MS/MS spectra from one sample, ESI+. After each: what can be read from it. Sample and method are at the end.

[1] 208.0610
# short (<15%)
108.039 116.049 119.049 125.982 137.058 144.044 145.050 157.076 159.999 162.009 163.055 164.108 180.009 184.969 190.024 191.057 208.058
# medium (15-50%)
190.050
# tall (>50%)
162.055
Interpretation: Ion C10H10NO4+, likely [M+H]+ of C10H9NO4; structure open. (p = 0.94). tR 95 s.
Chance of each structure for C10H9NO4 [M+H]+: 2-(6-hydroxy-2-oxo-1,3-dihydroindol-3-yl)acetic acid, O=C(O)CC1C(=O)Nc2cc(O)ccc21 8% | 2-(7-hydroxy-2-oxo-1,3-dihydroindol-3-yl)acetic acid, O=C(O)CC1C(=O)Nc2c(O)cccc21 7% | 2-(5-hydroxy-2-oxo-1,3-dihydroindol-3-yl)acetic acid, O=C(O)CC1C(=O)Nc2ccc(O)cc21 (in silico) 5% | other 80%
Peak formulas, by exact mass: m/z 119.049 C8H7O+ (C2H3NO3 lost) | m/z 144.044 C9H6NO+ (CH2O2 + H2O lost) | m/z 162.055 C9H8NO2+ (CH2O2 lost) | m/z 190.050 C10H8NO3+ (H2O lost)

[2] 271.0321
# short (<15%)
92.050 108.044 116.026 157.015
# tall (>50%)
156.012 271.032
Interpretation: [M+H]+, C9H10N4O2S2, Cc1nnc(NS(=O)(=O)c2ccc(N)cc2)s1, sulfamethizole [level 2]. Belongs to Benzene and substituted derivatives. tR 131 s.
Peak formulas, by exact mass: m/z 92.050 C6H6N+ from *c1ccc(N)cc1 | m/z 108.044 C6H6NO+ | m/z 156.012 C6H6NO2S+ from *S(=O)(=O)c1ccc(N)cc1 | m/z 271.032 C9H11N4O2S2+ (precursor)

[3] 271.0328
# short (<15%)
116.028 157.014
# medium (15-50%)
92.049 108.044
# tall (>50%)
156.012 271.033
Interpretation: Neutral formula C9H10N4O2S2 ([M+H]+); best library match sulfamethizole, SMILES Cc1nnc(NS(=O)(=O)c2ccc(N)cc2)s1. Compound class: Benzene and substituted derivatives. tR 132 s.
Peak formulas, by exact mass: m/z 92.049 C6H6N+ from *c1ccc(N)cc1 | m/z 108.044 C6H6NO+ | m/z 116.028 C3H6N3S+ | m/z 156.012 C6H6NO2S+ from *S(=O)(=O)c1ccc(N)cc1 | m/z 271.033 C9H11N4O2S2+ (precursor)

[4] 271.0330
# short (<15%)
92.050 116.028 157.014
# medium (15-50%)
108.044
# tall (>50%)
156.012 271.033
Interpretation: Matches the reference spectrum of sulfamethizole. Formula C9H10N4O2S2, ion [M+H]+, structure c1cc(S(=O)(=O)Nc2nnc(C)s2)ccc1N. Class: Benzenoids / Benzene and substituted derivatives. tR 134 s.
Peak formulas, by exact mass: m/z 92.050 C6H6N+ from *c1ccc(N)cc1 | m/z 108.044 C6H6NO+ | m/z 116.028 C3H6N3S+ | m/z 156.012 C6H6NO2S+ from *S(=O)(=O)c1ccc(N)cc1 | m/z 271.033 C9H11N4O2S2+ (precursor)

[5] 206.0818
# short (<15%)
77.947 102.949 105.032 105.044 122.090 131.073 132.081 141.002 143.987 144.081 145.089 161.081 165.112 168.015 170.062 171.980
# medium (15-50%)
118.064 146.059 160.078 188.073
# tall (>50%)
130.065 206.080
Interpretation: Putatively Indolelactic acid (C11H11NO3, [M+H]+): O=C(O)C(O)Cc1c[nH]c2ccccc12. (Organoheterocyclic compounds > Indoles and derivatives). tR 155 s.
Peak formulas, by exact mass: m/z 118.064 C8H8N+ from *c1c[nH]c2ccccc12 | m/z 130.065 C9H8N+ indolylmethyl (quinolinium) | m/z 132.081 C9H10N+ from *Cc1c[nH]c2ccccc12 | m/z 144.081 C10H10N+ (CH2O3 lost) | m/z 146.059 C9H8NO+ (C2H4O2 lost) | m/z 206.080 C11H12NO3+ (precursor)

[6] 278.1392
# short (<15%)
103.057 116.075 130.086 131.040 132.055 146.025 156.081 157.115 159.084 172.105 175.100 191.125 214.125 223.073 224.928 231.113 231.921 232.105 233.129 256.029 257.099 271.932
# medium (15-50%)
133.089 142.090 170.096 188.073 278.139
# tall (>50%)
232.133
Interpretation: Ion C15H20NO4+, likely [M+H]+ of C15H19NO4; structure open. (p = 0.92). tR 167 s.
Peak formulas, by exact mass: m/z 130.086 C6H12NO2+ | m/z 156.081 C11H10N+ | m/z 170.096 C12H12N+ | m/z 232.133 C14H18NO2+ (CH2O2 lost) | m/z 278.139 C15H20NO4+ (precursor)

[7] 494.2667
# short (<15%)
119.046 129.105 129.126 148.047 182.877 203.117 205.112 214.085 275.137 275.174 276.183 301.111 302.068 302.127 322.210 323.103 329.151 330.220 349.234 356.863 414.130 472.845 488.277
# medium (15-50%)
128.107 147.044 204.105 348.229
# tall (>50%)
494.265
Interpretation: Ion C28H36N3O5+, likely [M+H]+ of C28H35N3O5; structure open. (p = 0.94). tR 173 s.
Peak formulas, by exact mass: m/z 119.046 C3H7N2O3+ | m/z 128.107 C7H14NO+ | m/z 147.044 C9H7O2+ | m/z 203.117 C12H15N2O+ | m/z 214.085 C13H12NO2+ | m/z 275.137 C15H19N2O3+ | m/z 275.174 C16H23N2O2+ | m/z 323.103 C18H15N2O4+ | m/z 329.151 C18H21N2O4+ | m/z 348.229 C19H30N3O3+ | m/z 494.265 C28H36N3O5+ (precursor)

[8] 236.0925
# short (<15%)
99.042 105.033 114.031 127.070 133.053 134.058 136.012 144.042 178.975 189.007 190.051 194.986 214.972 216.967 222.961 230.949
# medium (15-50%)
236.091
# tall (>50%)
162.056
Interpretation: Ion C12H14NO4+, likely [M+H]+ of C12H13NO4; structure open. (p = 0.92). tR 175 s.
Peak formulas, by exact mass: m/z 105.033 C7H5O+ | m/z 162.056 C9H8NO2+ (C3H6O2 lost) | m/z 190.051 C10H8NO3+ (C2H6O lost) | m/z 236.091 C12H14NO4+ (precursor)

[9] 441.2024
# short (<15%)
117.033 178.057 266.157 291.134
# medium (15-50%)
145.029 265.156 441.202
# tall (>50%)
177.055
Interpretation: C24H28N2O6, seen as [M+H]+. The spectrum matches Diferuloyl putrescine, COc1cc(C=CC(=O)NCCCCNC(=O)C=Cc2ccc(O)c(OC)c2)ccc1O (MSI level 2). Belongs to Phenols. tR 209 s.
Peak formulas, by exact mass: m/z 117.033 C8H5O+ | m/z 145.029 C9H5O2+ | m/z 177.055 C10H9O3+ feruloyl acylium | m/z 265.156 C14H21N2O3+ from *NCCCCNC(=O)C=Cc1ccc(O)c(OC)c1 | m/z 291.134 C15H19N2O4+ from *C(=O)NCCCCNC(=O)C=Cc1ccc(O)c(OC)c1 | m/z 441.202 C24H29N2O6+ (precursor)

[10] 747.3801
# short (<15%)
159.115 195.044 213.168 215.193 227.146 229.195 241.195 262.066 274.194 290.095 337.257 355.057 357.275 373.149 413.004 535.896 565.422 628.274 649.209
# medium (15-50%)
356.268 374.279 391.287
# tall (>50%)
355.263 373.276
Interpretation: Ion C36H59O16+, likely [M+H]+ of C36H58O16; structure open. Class: Steroids and steroid derivatives. (p = 0.95). tR 232 s.
Chance of each structure for C36H58O16 [M+H]+: CC(CCC(=O)O)C1CCC2C3C(O)CC4CC(OC5OC(C(=O)O)C(OC6OC(CO)C(O)C(O)C6O)C(O)C5O)CCC4(C)C3CC(O)C12C (in silico) 9% | CC(CCC(=O)O)C1CCC2C3C(O)CC4CC(OC5OC(C(=O)O)C(O)C(OC6OC(CO)C(O)C(O)C6O)C5O)CCC4(C)C3CC(O)C12C (in silico) 7% | other 84%
Peak formulas, by exact mass: m/z 229.195 C17H25+ | m/z 337.257 C17H37O6+ | m/z 355.263 C24H35O2+ | m/z 373.276 C24H37O3+ | m/z 391.287 C24H39O4+

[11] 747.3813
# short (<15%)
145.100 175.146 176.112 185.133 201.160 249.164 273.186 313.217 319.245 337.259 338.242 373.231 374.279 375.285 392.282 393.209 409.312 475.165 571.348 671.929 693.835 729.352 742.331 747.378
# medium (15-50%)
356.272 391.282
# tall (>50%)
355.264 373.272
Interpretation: Ion C36H59O16+, likely [M+H]+ of C36H58O16; structure open. Class: Steroids and steroid derivatives. (p = 0.94). tR 234 s.
Chance of each structure for C36H58O16 [M+H]+: CC(CCC(=O)O)C1CCC2C3C(O)CC4CC(OC5OC(C(=O)O)C(OC6OC(CO)C(O)C(O)C6O)C(O)C5O)CCC4(C)C3CC(O)C12C (in silico) 9% | CC(CCC(=O)O)C1CCC2C3C(O)CC4CC(OC5OC(C(=O)O)C(O)C(OC6OC(CO)C(O)C(O)C6O)C5O)CCC4(C)C3CC(O)C12C (in silico) 7% | other 84%
Peak formulas, by exact mass: m/z 273.186 C18H25O2+ | m/z 313.217 C21H29O2+ | m/z 337.259 C17H37O6+ | m/z 355.264 C24H35O2+ | m/z 373.272 C24H37O3+ | m/z 391.282 C24H39O4+ | m/z 409.312 C28H41O2+ | m/z 475.165 C17H31O15+ | m/z 571.348 C30H51O10+ | m/z 747.378 C36H59O16+ (precursor)

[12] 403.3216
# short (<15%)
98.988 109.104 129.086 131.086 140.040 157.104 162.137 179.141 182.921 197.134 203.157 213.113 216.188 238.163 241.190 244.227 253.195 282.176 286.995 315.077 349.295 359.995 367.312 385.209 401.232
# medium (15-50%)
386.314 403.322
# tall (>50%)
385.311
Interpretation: Ion formula C26H43O3+; adduct and structure open. (p = 0.92). tR 267 s.
Peak formulas, by exact mass: m/z 131.086 C10H11+ | m/z 197.134 C15H17+ | m/z 385.311 C26H41O2+ (H2O lost) | m/z 403.322 C26H43O3+ (precursor)

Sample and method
Species: Homo sapiens
Acquired on: impact
This injection: time: day 2; extract: ethanol-water (9:1); material: feces; clinical group: healthy; method: C18 reverse phase, ESI positive, Maxis Impact HD
Study: Malawi Legume Study
Keywords: Stool, metabolomics
